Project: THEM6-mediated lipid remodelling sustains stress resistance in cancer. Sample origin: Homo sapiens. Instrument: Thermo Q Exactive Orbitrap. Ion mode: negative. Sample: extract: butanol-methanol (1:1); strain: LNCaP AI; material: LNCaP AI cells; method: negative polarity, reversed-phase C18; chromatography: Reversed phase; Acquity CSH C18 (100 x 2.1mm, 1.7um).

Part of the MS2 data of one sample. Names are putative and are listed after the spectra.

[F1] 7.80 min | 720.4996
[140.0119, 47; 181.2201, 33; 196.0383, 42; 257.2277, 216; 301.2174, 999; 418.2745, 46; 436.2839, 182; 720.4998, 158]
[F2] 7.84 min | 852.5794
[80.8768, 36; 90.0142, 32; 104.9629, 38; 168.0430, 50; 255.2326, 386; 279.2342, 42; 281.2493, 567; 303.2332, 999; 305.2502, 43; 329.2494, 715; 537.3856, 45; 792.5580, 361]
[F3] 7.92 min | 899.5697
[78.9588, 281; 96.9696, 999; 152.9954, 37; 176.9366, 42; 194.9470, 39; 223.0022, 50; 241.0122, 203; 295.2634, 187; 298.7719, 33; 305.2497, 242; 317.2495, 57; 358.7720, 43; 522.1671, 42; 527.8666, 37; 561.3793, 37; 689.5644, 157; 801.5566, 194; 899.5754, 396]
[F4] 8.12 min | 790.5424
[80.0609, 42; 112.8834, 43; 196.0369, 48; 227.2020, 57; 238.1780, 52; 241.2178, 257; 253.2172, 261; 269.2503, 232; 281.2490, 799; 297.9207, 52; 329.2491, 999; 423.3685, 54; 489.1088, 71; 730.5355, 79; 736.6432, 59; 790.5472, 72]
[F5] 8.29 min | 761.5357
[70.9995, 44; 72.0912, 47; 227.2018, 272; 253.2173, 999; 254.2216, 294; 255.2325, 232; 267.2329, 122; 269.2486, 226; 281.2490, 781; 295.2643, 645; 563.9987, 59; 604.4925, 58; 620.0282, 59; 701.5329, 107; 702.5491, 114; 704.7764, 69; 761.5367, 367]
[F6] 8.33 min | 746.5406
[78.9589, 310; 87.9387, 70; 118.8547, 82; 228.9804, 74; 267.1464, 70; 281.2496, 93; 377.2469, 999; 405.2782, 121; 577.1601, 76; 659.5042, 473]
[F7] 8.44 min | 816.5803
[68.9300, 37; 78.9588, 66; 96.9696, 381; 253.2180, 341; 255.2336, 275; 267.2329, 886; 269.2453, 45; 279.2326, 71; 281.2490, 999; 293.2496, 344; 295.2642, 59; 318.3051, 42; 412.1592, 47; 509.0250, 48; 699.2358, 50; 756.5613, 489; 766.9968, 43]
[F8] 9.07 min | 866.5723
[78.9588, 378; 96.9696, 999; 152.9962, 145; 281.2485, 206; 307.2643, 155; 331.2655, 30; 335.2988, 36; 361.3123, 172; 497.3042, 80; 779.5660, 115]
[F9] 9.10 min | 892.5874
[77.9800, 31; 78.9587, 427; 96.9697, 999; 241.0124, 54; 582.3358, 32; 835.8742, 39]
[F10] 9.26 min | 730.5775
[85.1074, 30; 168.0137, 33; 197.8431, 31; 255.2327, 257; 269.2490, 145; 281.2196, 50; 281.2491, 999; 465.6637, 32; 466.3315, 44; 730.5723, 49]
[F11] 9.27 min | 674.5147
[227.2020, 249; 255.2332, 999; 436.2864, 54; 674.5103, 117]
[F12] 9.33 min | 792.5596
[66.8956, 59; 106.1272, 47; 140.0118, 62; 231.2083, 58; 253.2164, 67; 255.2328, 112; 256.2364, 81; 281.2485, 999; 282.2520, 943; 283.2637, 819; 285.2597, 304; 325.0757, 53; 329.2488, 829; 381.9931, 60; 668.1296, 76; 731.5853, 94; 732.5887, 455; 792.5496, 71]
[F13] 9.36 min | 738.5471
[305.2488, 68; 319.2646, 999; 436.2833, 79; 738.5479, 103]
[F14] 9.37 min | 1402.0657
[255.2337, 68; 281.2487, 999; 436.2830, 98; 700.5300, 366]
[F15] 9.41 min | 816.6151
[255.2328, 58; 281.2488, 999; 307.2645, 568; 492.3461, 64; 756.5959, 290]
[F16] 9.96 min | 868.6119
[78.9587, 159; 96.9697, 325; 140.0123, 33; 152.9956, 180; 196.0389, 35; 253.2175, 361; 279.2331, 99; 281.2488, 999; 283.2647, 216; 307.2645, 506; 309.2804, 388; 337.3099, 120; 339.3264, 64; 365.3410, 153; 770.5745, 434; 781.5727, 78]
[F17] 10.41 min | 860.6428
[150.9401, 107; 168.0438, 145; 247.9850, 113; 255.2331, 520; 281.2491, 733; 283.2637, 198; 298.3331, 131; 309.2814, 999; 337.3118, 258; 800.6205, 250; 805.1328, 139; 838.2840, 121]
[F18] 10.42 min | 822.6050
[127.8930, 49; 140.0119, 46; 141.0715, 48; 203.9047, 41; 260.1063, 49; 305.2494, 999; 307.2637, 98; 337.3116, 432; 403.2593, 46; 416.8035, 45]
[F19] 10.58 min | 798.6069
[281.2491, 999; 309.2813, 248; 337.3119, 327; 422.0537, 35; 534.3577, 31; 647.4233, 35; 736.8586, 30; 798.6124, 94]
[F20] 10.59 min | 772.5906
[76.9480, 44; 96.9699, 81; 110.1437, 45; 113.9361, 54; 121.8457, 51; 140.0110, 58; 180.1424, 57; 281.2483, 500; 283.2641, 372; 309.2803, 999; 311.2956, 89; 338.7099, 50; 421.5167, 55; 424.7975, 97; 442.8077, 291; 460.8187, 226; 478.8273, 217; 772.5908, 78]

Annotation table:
F1 (720.4996): Composition C41H71NO7P-; not identified further.
F2 (852.5794): PC 38:5, C46H82NO8P, [M+HCOO]-; phosphatidylcholine by its class-specific fragments.
F3 (899.5697): [M-H]- of PI 19:1_20:3, C48H85O13P (rule-based lipid annotation). Chain lengths come from the fragments; sn-positions and double-bond positions are open.
F4 (790.5424): phosphatidylethanolamine; PE 18:1_22:5; C45H78NO8P; [M-H]-. Chain lengths come from the fragments; sn-positions and double-bond positions are open.
F5 (761.5357): Ion C41H78O10P-, likely [M-H]- of C41H79O10P; structure open. Likely class: Glycerophospholipids.
F6 (746.5406): Ion C40H77NO9P-, likely [M-H]- of C40H78NO9P; structure open. Likely class: Glycerophospholipids.
F7 (816.5803): Ion C44H83NO10P-, likely [M+HCOO]- of C43H82NO8P; structure open. Estimated probability 0.93.
F8 (866.5723): Composition C45H86ClNO10P-; not identified further. Another ion of the same compound would help confirm this. Estimated probability 0.91.
F9 (892.5874): Composition C47H88ClNO10P-; not identified further. Another ion of the same compound would help confirm this.
F10 (730.5775): [M-H]- of PE O-36:1, C41H82NO7P. Estimated probability 0.95.
F11 (674.5147): Ion C37H73NO7P-, likely [M-H]- of C37H74NO7P; structure open. Estimated probability 0.95.
F12 (792.5596): Fragments are those of a phosphatidylethanolamine. Mass fits PE 18:0_22:5, C45H80NO8P, as [M-H]-.
F13 (738.5471): Composition C42H77NO7P-; not identified further. Estimated probability 0.99.
F14 (1402.0657): Composition C78H151N2O14P2-; not identified further. Another ion of the same compound would help confirm this.
F15 (816.6151): Ion C45H87NO9P-, likely [M+HCOO]- of C44H86NO7P; structure open. Estimated probability 0.91.
F16 (868.6119): Fragments are those of a phosphatidylserine. Mass fits PS 42:3, C48H88NO10P, as [M-H]-.
F17 (860.6428): phosphatidylcholine; PC 38:1; C46H90NO8P; [M+HCOO]-.
F18 (822.6050): [M-H]- of PE 20:3_22:1, C47H86NO8P (rule-based lipid annotation).
F19 (798.6069): Ion C45H85NO8P-, likely [M-H]- of C45H86NO8P; structure open. Estimated probability 1.00.
F20 (772.5906): PE 18:0_20:1, C43H84NO8P, [M-H]-; phosphatidylethanolamine by its class-specific fragments.
